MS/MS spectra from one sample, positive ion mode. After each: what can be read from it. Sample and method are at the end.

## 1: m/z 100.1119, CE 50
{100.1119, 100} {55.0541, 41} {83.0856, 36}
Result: Composition C6H14N+; not identified further. Estimated probability 1.00. Observed at 209 s.

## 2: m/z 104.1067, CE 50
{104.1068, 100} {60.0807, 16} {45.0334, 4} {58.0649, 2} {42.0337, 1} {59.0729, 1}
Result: C5H14NO, seen as [M]+; assigned to Choline, C[N+](C)(C)CCO. Estimated probability 0.95. Observed at 210 s.
Candidates for C5H14NO [M]+, with the chance of each: 95% Choline, C[N+](C)(C)CCO; 5% not listed

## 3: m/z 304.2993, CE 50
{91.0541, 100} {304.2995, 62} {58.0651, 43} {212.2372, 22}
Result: [M]+ of C21H38N: Benzododecinium, CCCCCCCCCCCC[N+](C)(C)Cc1ccccc1, or an isomer much like it. Class: Benzene and substituted derivatives. Estimated probability 0.97. Observed at 212 s.
Candidates for C21H38N [M]+, with the chance of each: 97% Benzododecinium, CCCCCCCCCCCC[N+](C)(C)Cc1ccccc1; 3% not listed

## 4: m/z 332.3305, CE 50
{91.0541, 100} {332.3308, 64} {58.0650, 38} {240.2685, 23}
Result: [M]+ of C23H42N: Benzyl-dimethyl-tetradecylammonium, CCCCCCCCCCCCCC[N+](C)(C)Cc1ccccc1, or an isomer much like it. Class: Benzene and substituted derivatives. Estimated probability 0.97. Observed at 210 s.
Candidates for C23H42N [M]+, with the chance of each: 97% Benzyl-dimethyl-tetradecylammonium, CCCCCCCCCCCCCC[N+](C)(C)Cc1ccccc1; 3% not listed

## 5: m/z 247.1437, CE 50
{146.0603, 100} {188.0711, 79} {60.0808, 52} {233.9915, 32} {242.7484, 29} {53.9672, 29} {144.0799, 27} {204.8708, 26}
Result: Composition C14H19N2O2+; not identified further. Estimated probability 1.00. Observed at 211 s.

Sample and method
Sample origin: Homo sapiens (uninfected)
MS platform: Thermo Orbitrap Exploris 240
Time: 8 h
Health: uninfected
Material: red blood cells
Treatment: vehicle (DMSO)
Sample: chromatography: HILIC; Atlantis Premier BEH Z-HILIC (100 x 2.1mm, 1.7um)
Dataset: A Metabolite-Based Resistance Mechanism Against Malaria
